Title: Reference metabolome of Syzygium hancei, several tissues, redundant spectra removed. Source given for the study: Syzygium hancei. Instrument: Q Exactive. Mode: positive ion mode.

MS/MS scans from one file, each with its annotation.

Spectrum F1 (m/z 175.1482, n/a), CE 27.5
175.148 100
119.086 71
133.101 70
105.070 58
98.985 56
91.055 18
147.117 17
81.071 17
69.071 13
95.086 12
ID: Composition C13H19+; not identified further. Estimated probability 0.98.
Fragment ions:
  69.071 = C5H9+
  81.071 = C6H9+ (C7H10 lost)
  91.055 = C7H7+ (C6H12 lost)
  95.086 = C7H11+ (C6H8 lost)
  105.070 = C8H9+ (C5H10 lost)
  119.086 = C9H11+ (C4H8 lost)
  133.101 = C10H13+ (C3H6 lost)
  147.117 = C11H15+ (C2H4 lost)
  175.148 = precursor
Ranked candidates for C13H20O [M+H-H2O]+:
  Ionone, CC(=O)C=CC1C(C)=CCCC1(C)C, p=0.10
  2,4,7-Tridecatrienal, CCCCCC=CCC=CC=CC=O, p=0.06
  CCC=CC=CC=CC=CC(O)CC (in silico), p=0.04
  6-prop-1-en-2-yl-2,3,4,4a,5,6,7,8-octahydronaphthalen-2-ol, C=C(C)C1CCC2=CC(O)CCC2C1, p=0.04
  C=CC=CCC(O)C=CC=CCCC (in silico), p=0.03
  not listed, p=0.73

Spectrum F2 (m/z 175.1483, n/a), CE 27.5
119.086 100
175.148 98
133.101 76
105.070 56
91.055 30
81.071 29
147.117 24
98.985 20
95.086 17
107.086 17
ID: Composition C13H19+; not identified further. Estimated probability 1.00.
Fragment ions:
  81.071 = C6H9+ (C7H10 lost)
  91.055 = C7H7+ (C6H12 lost)
  95.086 = C7H11+ (C6H8 lost)
  105.070 = C8H9+ (C5H10 lost)
  107.086 = C8H11+ (C5H8 lost)
  119.086 = C9H11+ (C4H8 lost)
  133.101 = C10H13+ (C3H6 lost)
  147.117 = C11H15+ (C2H4 lost)
  175.148 = precursor
Ranked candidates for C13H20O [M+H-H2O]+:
  2,5,5-trimethyl-1,3,6,7-tetrahydronaphthalen-2-ol, CC1(O)CC=C2C(=CCCC2(C)C)C1, p=0.12
  CC1=CC2=CC(O)CC(C)(C)C2CC1 (in silico), p=0.03
  not listed, p=0.85

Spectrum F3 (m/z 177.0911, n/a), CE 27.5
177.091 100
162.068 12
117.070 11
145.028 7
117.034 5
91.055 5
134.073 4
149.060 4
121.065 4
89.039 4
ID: Composition C11H13O2+; not identified further. Estimated probability 1.00.
Fragment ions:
  89.039 = C7H5+ (C4H8O2 lost)
  91.055 = C7H7+ (C4H6O2 lost)
  117.034 = C8H5O+ (C3H8O lost)
  117.070 = C9H9+ (C2H4O2 lost)
  121.065 = C8H9O+ (C3H4O lost)
  134.073 = C9H10O+•
  149.060 = C9H9O2+ (C2H4 lost)
  162.068 = C10H10O2+•
  177.091 = precursor

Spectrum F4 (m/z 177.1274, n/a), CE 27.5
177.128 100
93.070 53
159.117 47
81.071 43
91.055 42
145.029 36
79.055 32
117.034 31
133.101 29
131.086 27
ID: Composition C12H17O+; not identified further. Estimated probability 1.00.
Fragment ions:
  79.055 = C6H7+ (C6H10O lost)
  81.071 = C6H9+ (C6H8O lost)
  91.055 = C7H7+ (C5H10O lost)
  93.070 = C7H9+ (C5H8O lost)
  131.086 = C10H11+ (C2H6O lost)
  133.101 = C10H13+ (C2H4O lost)
  159.117 = C12H15+ (H2O lost)
  177.128 = precursor

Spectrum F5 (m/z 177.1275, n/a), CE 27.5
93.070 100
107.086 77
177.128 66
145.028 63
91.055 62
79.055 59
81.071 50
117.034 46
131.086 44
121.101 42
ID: Composition C12H17O+; not identified further. Estimated probability 1.00.
Fragment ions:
  79.055 = C6H7+ (C6H10O lost)
  81.071 = C6H9+ (C6H8O lost)
  91.055 = C7H7+ (C5H10O lost)
  93.070 = C7H9+ (C5H8O lost)
  107.086 = C8H11+ (C4H6O lost)
  121.101 = C9H13+ (C3H4O lost)
  131.086 = C10H11+ (C2H6O lost)
  177.128 = precursor

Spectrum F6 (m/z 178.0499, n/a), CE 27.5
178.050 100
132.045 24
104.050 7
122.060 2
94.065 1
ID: Likely formula C9H7NO3 ([M+H]+, ion C9H8NO3+). Estimated probability 0.97.
Fragment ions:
  94.065 = C6H8N+ (C3O3 lost)
  104.050 = C7H6N+ (C2H2O3 lost)
  122.060 = C7H8NO+ (C2O2 lost)
  132.045 = C8H6NO+ (CH2O2 lost)
  178.050 = precursor

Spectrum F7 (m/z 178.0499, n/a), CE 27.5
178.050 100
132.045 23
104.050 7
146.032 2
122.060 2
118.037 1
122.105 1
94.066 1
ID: Likely formula C9H7NO3 ([M+H]+, ion C9H8NO3+). Estimated probability 0.93.
Fragment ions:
  94.066 = C6H8N+ (C3O3 lost)
  104.050 = C7H6N+ (C2H2O3 lost)
  122.060 = C7H8NO+ (C2O2 lost)
  132.045 = C8H6NO+ (CH2O2 lost)
  178.050 = precursor

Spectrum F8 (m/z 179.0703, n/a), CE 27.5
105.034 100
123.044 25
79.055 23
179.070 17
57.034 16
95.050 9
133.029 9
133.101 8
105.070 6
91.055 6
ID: Composition C10H11O3+; not identified further. Estimated probability 1.00.
Fragment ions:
  57.034 = C3H5O+
  79.055 = C6H7+
  91.055 = C7H7+ (C3H4O3 lost)
  95.050 = C6H7O+ (C4H4O2 lost)
  105.034 = C7H5O+ (C3H6O2 lost)
  105.070 = C8H9+ (C2H2O3 lost)
  123.044 = C7H7O2+ (C3H4O lost)
  133.029 = C8H5O2+ (C2H6O lost)
  179.070 = precursor

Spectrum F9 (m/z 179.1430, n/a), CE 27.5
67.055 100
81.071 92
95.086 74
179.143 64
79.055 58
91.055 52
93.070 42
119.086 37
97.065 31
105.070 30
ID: Composition C12H19O+; not identified further. Estimated probability 1.00.
Fragment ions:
  67.055 = C5H7+
  79.055 = C6H7+
  81.071 = C6H9+ (C6H10O lost)
  91.055 = C7H7+ (C5H12O lost)
  93.070 = C7H9+ (C5H10O lost)
  95.086 = C7H11+ (C5H8O lost)
  97.065 = C6H9O+ (C6H10 lost)
  105.070 = C8H9+ (C4H10O lost)
  119.086 = C9H11+ (C3H8O lost)
  179.143 = precursor

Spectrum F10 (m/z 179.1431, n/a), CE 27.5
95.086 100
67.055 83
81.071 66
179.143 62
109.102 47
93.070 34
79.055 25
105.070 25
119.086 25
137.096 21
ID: Composition C12H19O+; not identified further. Estimated probability 1.00.
Fragment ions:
  67.055 = C5H7+
  79.055 = C6H7+
  81.071 = C6H9+ (C6H10O lost)
  93.070 = C7H9+ (C5H10O lost)
  95.086 = C7H11+ (C5H8O lost)
  105.070 = C8H9+ (C4H10O lost)
  109.102 = C8H13+ (C4H6O lost)
  119.086 = C9H11+ (C3H8O lost)
  137.096 = C9H13O+ (C3H6 lost)
  179.143 = precursor

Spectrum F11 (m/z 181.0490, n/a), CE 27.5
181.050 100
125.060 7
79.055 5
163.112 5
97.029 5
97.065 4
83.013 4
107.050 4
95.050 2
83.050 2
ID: Composition C9H9O4+; not identified further. Estimated probability 0.99.
Fragment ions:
  79.055 = C6H7+
  83.013 = C4H3O2+ (C5H6O2 lost)
  83.050 = C5H7O+ (C4H2O3 lost)
  95.050 = C6H7O+ (C3H2O3 lost)
  97.029 = C5H5O2+ (C4H4O2 lost)
  97.065 = C6H9O+ (C3O3 lost)
  107.050 = C7H7O+ (C2H2O3 lost)
  125.060 = C7H9O2+ (C2O2 lost)
  181.050 = precursor

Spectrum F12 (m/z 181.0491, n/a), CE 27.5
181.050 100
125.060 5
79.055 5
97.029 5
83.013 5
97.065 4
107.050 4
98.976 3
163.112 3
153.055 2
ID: Composition C9H9O4+; not identified further. Estimated probability 0.99.
Fragment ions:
  79.055 = C6H7+
  83.013 = C4H3O2+ (C5H6O2 lost)
  97.029 = C5H5O2+ (C4H4O2 lost)
  97.065 = C6H9O+ (C3O3 lost)
  107.050 = C7H7O+ (C2H2O3 lost)
  125.060 = C7H9O2+ (C2O2 lost)
  153.055 = C8H9O3+ (CO lost)
  181.050 = precursor

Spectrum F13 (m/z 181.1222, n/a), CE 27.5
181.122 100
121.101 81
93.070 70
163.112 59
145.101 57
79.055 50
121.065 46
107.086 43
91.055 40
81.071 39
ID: Composition C11H17O2+; not identified further. Estimated probability 1.00.
Fragment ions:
  79.055 = C6H7+
  81.071 = C6H9+
  91.055 = C7H7+ (C4H10O2 lost)
  93.070 = C7H9+ (C4H8O2 lost)
  107.086 = C8H11+ (C3H6O2 lost)
  121.065 = C8H9O+ (C3H8O lost)
  121.101 = C9H13+ (C2H4O2 lost)
  145.101 = C11H13+ (2 H2O lost)
  163.112 = C11H15O+ (H2O lost)
  181.122 = precursor

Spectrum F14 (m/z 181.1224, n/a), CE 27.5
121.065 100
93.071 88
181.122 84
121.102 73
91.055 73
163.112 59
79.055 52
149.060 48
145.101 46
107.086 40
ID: Composition C11H17O2+; not identified further. Estimated probability 1.00.
Fragment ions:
  79.055 = C6H7+
  91.055 = C7H7+ (C4H10O2 lost)
  93.071 = C7H9+ (C4H8O2 lost)
  107.086 = C8H11+ (C3H6O2 lost)
  121.065 = C8H9O+ (C3H8O lost)
  121.102 = C9H13+ (C2H4O2 lost)
  145.101 = C11H13+ (2 H2O lost)
  163.112 = C11H15O+ (H2O lost)
  181.122 = precursor

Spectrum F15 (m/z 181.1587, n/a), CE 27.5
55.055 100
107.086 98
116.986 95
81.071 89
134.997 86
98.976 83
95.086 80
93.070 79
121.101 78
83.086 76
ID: Composition C12H21O+; not identified further. Estimated probability 1.00.
Fragment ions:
  55.055 = C4H7+
  81.071 = C6H9+
  83.086 = C6H11+ (C6H10O lost)
  93.070 = C7H9+ (C5H12O lost)
  95.086 = C7H11+ (C5H10O lost)
  107.086 = C8H11+ (C4H10O lost)
  121.101 = C9H13+ (C3H8O lost)

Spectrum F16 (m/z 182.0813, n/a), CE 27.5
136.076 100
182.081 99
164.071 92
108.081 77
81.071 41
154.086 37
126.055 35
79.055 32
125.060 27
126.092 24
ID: Likely formula C9H11NO3 ([M+H]+, ion C9H12NO3+). Estimated probability 0.87.
Fragment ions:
  79.055 = C6H7+
  81.071 = C6H9+
  108.081 = C7H10N+ (C2H2O3 lost)
  125.060 = C7H9O2+ (C2H3NO lost)
  126.055 = C6H8NO2+ (C3H4O lost)
  126.092 = C7H12NO+ (C2O2 lost)
  136.076 = C8H10NO+ (CH2O2 lost)
  154.086 = C8H12NO2+ (CO lost)
  164.071 = C9H10NO2+ (H2O lost)
  182.081 = precursor

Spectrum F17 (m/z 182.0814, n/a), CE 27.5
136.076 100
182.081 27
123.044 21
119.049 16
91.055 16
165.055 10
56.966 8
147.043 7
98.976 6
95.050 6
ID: Likely formula C9H11NO3 ([M+H]+, ion C9H12NO3+). Estimated probability 0.90.
Fragment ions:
  91.055 = C7H7+ (C2H5NO3 lost)
  95.050 = C6H7O+ (C3H5NO2 lost)
  119.049 = C8H7O+ (CH5NO2 lost)
  123.044 = C7H7O2+ (C2H5NO lost)
  136.076 = C8H10NO+ (CH2O2 lost)
  165.055 = C9H9O3+ (NH3 lost)
  182.081 = precursor
Ranked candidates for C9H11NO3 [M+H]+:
  Tyrosine, NC(Cc1ccc(O)cc1)C(=O)O, p=0.34
  3-Hydroxyphenylalanine, NC(Cc1cccc(O)c1)C(=O)O, p=0.06
  o-Tyrosine, NC(Cc1ccccc1O)C(=O)O, p=0.05
  not listed, p=0.55

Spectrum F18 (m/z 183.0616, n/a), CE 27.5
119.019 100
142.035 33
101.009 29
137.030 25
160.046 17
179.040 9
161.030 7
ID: Unknown.

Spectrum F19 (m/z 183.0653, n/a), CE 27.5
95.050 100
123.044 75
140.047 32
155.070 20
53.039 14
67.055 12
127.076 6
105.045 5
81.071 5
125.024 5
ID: C9H10O4, seen as [M+H]+. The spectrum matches Syringaldehyde, COc1cc(C=O)cc(OC)c1O (MSI level 2).
Fragment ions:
  53.039 = C4H5+
  67.055 = C5H7+
  95.050 = C6H7O+ (C3H4O3 lost)
  123.044 = C7H7O2+ (C2H4O2 lost)
  125.024 = C6H5O3+ (C3H6O lost)
  140.047 = C7H8O3+•
  155.070 = C8H11O3+ (CO lost)

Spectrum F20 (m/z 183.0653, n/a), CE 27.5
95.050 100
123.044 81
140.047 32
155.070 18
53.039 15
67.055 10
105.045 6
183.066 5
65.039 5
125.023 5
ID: Syringaldehyde, C9H10O4, [M+H]+, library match (level 2). SMILES COc1cc(C=O)cc(OC)c1O.
Fragment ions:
  53.039 = C4H5+
  65.039 = C5H5+
  67.055 = C5H7+
  95.050 = C6H7O+ (C3H4O3 lost)
  123.044 = C7H7O2+ (C2H4O2 lost)
  125.023 = C6H5O3+ (C3H6O lost)
  140.047 = C7H8O3+•
  155.070 = C8H11O3+ (CO lost)
  183.066 = precursor

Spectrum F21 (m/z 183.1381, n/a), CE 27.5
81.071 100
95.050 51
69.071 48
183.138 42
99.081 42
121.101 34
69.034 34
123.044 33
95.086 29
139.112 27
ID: Composition C11H19O2+; not identified further. Estimated probability 1.00.
Fragment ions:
  69.034 = C4H5O+
  69.071 = C5H9+
  81.071 = C6H9+
  95.050 = C6H7O+ (C5H12O lost)
  95.086 = C7H11+ (C4H8O2 lost)
  99.081 = C6H11O+ (C5H8O lost)
  121.101 = C9H13+ (C2H6O2 lost)
  139.112 = C9H15O+ (C2H4O lost)
  183.138 = precursor
Ranked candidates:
  6-(3-hexenyl)tetrahydro-2H-pyran-2-one, CCC=CCCC1CCCC(=O)O1 as [M+H]+, p=0.11
  CC(O)CCCCCC1CCC(=O)O1 as [M+H-H2O]+ (in silico), p=0.08
  4-Hydroxy-4-methyl-7-decenoic acid gamma-lactone, CCC=CCCC1(C)CCC(=O)O1 as [M+H]+, p=0.03
  not listed, p=0.78

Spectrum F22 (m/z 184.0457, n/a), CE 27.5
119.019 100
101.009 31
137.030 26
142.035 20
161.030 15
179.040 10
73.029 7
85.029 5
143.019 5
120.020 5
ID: No confident match or formula.

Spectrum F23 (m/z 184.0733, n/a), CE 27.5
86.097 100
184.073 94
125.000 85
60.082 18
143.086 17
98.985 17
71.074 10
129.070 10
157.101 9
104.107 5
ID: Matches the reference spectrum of Phosphocholine. Formula C5H15NO4P, ion [M]+, structure C[N+](C)(C)CCOP(=O)(O)O.
Fragment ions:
  60.082 = C3H10N+ protonated trimethylamine
  86.097 = C5H12N+ (H3PO4 lost)
  98.985 = H4O4P+ (C5H11N lost)
  104.107 = C5H14NO+ choline
  125.000 = C2H6O4P+ (C3H9N lost)
  184.073 = precursor

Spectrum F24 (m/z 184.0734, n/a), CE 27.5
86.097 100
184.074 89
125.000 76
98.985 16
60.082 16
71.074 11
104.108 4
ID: [M]+, C5H15NO4P, C[N+](C)(C)CCOP(=O)(O)O, Phosphocholine [level 2].
Fragment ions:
  60.082 = C3H10N+ protonated trimethylamine
  86.097 = C5H12N+ (H3PO4 lost)
  98.985 = H4O4P+ (C5H11N lost)
  104.108 = C5H14NO+ choline
  125.000 = C2H6O4P+ (C3H9N lost)
  184.074 = precursor

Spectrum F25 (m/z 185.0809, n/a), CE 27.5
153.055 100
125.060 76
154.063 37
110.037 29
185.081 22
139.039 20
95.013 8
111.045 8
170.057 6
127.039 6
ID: [M+H]+ of 3,4,5-Trimethoxyphenol (C9H12O4); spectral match. COc1cc(O)cc(OC)c1OC Isomers are not excluded.
Fragment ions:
  95.013 = C5H3O2+ (C4H10O2 lost)
  110.037 = C6H6O2+•
  111.045 = C6H7O2+ (C3H6O2 lost)
  125.060 = C7H9O2+ (C2H4O2 lost)
  127.039 = C6H7O3+ (C3H6O lost)
  139.039 = C7H7O3+ (C2H6O lost)
  153.055 = C8H9O3+ (CH4O lost)
  154.063 = C8H10O3+•
  185.081 = precursor

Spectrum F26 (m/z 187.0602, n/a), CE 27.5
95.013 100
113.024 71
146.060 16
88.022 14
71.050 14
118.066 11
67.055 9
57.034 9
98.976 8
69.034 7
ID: Likely formula C8H10O5 ([M+H]+, ion C8H11O5+). Estimated probability 0.98.
Fragment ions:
  57.034 = C3H5O+
  67.055 = C5H7+
  69.034 = C4H5O+
  71.050 = C4H7O+
  95.013 = C5H3O2+ (C3H8O3 lost)
  113.024 = C5H5O3+ (C3H6O2 lost)

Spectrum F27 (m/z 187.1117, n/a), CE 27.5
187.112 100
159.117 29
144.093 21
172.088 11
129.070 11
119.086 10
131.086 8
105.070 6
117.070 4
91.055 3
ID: Composition C13H15O+; not identified further. Estimated probability 0.99.
Fragment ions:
  91.055 = C7H7+ (C6H8O lost)
  105.070 = C8H9+ (C5H6O lost)
  117.070 = C9H9+ (C4H6O lost)
  119.086 = C9H11+ (C4H4O lost)
  129.070 = C10H9+ (C3H6O lost)
  131.086 = C10H11+ (C3H4O lost)
  144.093 = C11H12+•
  159.117 = C12H15+ (CO lost)
  172.088 = C12H12O+•
  187.112 = precursor

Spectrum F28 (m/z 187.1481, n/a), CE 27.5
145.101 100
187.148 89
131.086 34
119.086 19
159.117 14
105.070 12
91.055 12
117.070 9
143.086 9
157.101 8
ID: Composition C14H19+; not identified further. Estimated probability 1.00.
Fragment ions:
  91.055 = C7H7+ (C7H12 lost)
  105.070 = C8H9+ (C6H10 lost)
  117.070 = C9H9+ (C5H10 lost)
  119.086 = C9H11+ (C5H8 lost)
  131.086 = C10H11+ (C4H8 lost)
  143.086 = C11H11+ (C3H8 lost)
  145.101 = C11H13+ (C3H6 lost)
  157.101 = C12H13+ (C2H6 lost)
  159.117 = C12H15+ (C2H4 lost)
  187.148 = precursor

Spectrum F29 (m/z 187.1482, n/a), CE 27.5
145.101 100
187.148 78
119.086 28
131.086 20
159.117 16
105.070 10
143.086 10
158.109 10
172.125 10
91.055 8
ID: Composition C14H19+; not identified further. Estimated probability 1.00.
Fragment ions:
  91.055 = C7H7+ (C7H12 lost)
  105.070 = C8H9+ (C6H10 lost)
  119.086 = C9H11+ (C5H8 lost)
  131.086 = C10H11+ (C4H8 lost)
  143.086 = C11H11+ (C3H8 lost)
  145.101 = C11H13+ (C3H6 lost)
  159.117 = C12H15+ (C2H4 lost)
  187.148 = precursor

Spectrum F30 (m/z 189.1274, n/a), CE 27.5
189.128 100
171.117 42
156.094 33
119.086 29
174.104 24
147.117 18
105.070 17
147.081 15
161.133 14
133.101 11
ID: Composition C13H17O+; not identified further. Estimated probability 1.00.
Fragment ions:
  105.070 = C8H9+ (C5H8O lost)
  119.086 = C9H11+ (C4H6O lost)
  133.101 = C10H13+ (C3H4O lost)
  147.081 = C10H11O+ (C3H6 lost)
  147.117 = C11H15+ (C2H2O lost)
  156.094 = C12H12+•
  161.133 = C12H17+ (CO lost)
  171.117 = C13H15+ (H2O lost)
  174.104 = C12H14O+•
  189.128 = precursor

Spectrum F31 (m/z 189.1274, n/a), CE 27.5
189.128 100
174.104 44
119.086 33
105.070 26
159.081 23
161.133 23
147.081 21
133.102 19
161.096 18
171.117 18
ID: Composition C13H17O+; not identified further. Estimated probability 1.00.
Fragment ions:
  105.070 = C8H9+ (C5H8O lost)
  119.086 = C9H11+ (C4H6O lost)
  133.102 = C10H13+ (C3H4O lost)
  147.081 = C10H11O+ (C3H6 lost)
  159.081 = C11H11O+ (C2H6 lost)
  161.096 = C11H13O+ (C2H4 lost)
  161.133 = C12H17+ (CO lost)
  171.117 = C13H15+ (H2O lost)
  174.104 = C12H14O+•
  189.128 = precursor

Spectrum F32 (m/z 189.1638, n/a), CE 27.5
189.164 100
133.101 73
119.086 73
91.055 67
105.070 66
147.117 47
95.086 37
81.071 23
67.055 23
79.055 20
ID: Composition C14H21+; not identified further. Estimated probability 1.00.
Fragment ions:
  67.055 = C5H7+
  79.055 = C6H7+
  81.071 = C6H9+
  91.055 = C7H7+ (C7H14 lost)
  95.086 = C7H11+ (C7H10 lost)
  105.070 = C8H9+ (C6H12 lost)
  119.086 = C9H11+ (C5H10 lost)
  133.101 = C10H13+ (C4H8 lost)
  147.117 = C11H15+ (C3H6 lost)
  189.164 = precursor

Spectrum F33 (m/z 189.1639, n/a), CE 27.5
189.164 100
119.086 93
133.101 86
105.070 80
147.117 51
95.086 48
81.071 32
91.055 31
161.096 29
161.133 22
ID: Composition C14H21+; not identified further. Estimated probability 1.00.
Fragment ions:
  81.071 = C6H9+
  91.055 = C7H7+ (C7H14 lost)
  95.086 = C7H11+ (C7H10 lost)
  105.070 = C8H9+ (C6H12 lost)
  119.086 = C9H11+ (C5H10 lost)
  133.101 = C10H13+ (C4H8 lost)
  147.117 = C11H15+ (C3H6 lost)
  161.133 = C12H17+ (C2H4 lost)
  189.164 = precursor

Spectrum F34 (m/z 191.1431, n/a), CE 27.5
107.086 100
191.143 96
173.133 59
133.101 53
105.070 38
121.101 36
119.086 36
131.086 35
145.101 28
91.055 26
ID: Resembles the [M+H-2H2O]+ spectrum of Dihydrojasmonic Acid (CCCCCC1C(=O)CCC1CC(=O)O, m/z 177.1274); the precursor differs by +CH2. That gives C13H19O+. Probably one more CH2 (methylated form or homolog); the site is not known. The formula is firmer than the structure.
Fragment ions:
  91.055 = C7H7+
  105.070 = C8H9+ (C5H10O lost)
  107.086 = C8H11+ (C5H8O lost)
  119.086 = C9H11+ (C4H8O lost)
  121.101 = C9H13+ (C4H6O lost)
  131.086 = C10H11+ (C3H8O lost)
  133.101 = C10H13+ (C3H6O lost)
  145.101 = C11H13+ (C2H6O lost)
  173.133 = C13H17+ (H2O lost)
  191.143 = precursor

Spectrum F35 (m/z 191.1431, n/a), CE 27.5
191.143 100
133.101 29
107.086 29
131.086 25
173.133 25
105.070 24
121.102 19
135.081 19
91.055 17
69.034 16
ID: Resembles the [M+H-H2O]+ spectrum of 1-methyl-4-(6-methylhept-5-en-2-yl)-2,3-dioxabicyclo[2.2.2]oct-5-ene (CC(C)=CCCC(C)C12C=CC(C)(CC1)OO2, m/z 219.1743); the precursor differs by -C2H4. That gives C13H19O+. The formula is firmer than the structure.
Fragment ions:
  69.034 = C4H5O+
  91.055 = C7H7+
  105.070 = C8H9+ (C5H10O lost)
  107.086 = C8H11+ (C5H8O lost)
  121.102 = C9H13+ (C4H6O lost)
  131.086 = C10H11+ (C3H8O lost)
  133.101 = C10H13+ (C3H6O lost)
  135.081 = C9H11O+ (C4H8 lost)
  173.133 = C13H17+ (H2O lost)
  191.143 = precursor

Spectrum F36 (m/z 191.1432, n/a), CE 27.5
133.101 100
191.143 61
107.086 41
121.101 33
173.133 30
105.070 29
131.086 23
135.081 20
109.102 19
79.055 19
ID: Composition C13H19O+; not identified further. Estimated probability 1.00.
Fragment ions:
  79.055 = C6H7+
  105.070 = C8H9+ (C5H10O lost)
  107.086 = C8H11+ (C5H8O lost)
  109.102 = C8H13+ (C5H6O lost)
  121.101 = C9H13+ (C4H6O lost)
  131.086 = C10H11+ (C3H8O lost)
  133.101 = C10H13+ (C3H6O lost)
  135.081 = C9H11O+ (C4H8 lost)
  173.133 = C13H17+ (H2O lost)
  191.143 = precursor

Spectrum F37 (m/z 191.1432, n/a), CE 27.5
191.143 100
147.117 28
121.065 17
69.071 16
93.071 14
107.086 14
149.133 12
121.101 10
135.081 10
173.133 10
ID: Composition C13H19O+; not identified further. Estimated probability 1.00.
Fragment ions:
  69.071 = C5H9+
  93.071 = C7H9+ (C6H10O lost)
  107.086 = C8H11+ (C5H8O lost)
  121.065 = C8H9O+ (C5H10 lost)
  121.101 = C9H13+ (C4H6O lost)
  135.081 = C9H11O+ (C4H8 lost)
  147.117 = C11H15+ (C2H4O lost)
  149.133 = C11H17+ (C2H2O lost)
  173.133 = C13H17+ (H2O lost)
  191.143 = precursor
Ranked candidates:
  4-[(E)-but-2-enylidene]-3,5,5-trimethylcyclohex-2-en-1-one, CC=CC=C1C(C)=CC(=O)CC1(C)C as [M+H]+, p=0.06
  4-Oxo-.beta.-isodamascol, C=C(C)C(O)C1=C(C)C(=O)CCC1(C)C as [M+H-H2O]+, p=0.04
  CC12C=CC(=O)CC1C(C)(C)C(O)CC2 as [M+H-H2O]+, p=0.03
  not listed, p=0.87

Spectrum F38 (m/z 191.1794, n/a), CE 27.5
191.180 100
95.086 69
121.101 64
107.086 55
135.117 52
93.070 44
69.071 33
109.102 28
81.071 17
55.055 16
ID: Composition C14H23+; not identified further. Estimated probability 1.00.
Fragment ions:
  55.055 = C4H7+
  69.071 = C5H9+
  81.071 = C6H9+
  93.070 = C7H9+ (C7H14 lost)
  95.086 = C7H11+ (C7H12 lost)
  107.086 = C8H11+ (C6H12 lost)
  109.102 = C8H13+ (C6H10 lost)
  121.101 = C9H13+ (C5H10 lost)
  135.117 = C10H15+ (C4H8 lost)
  191.180 = precursor
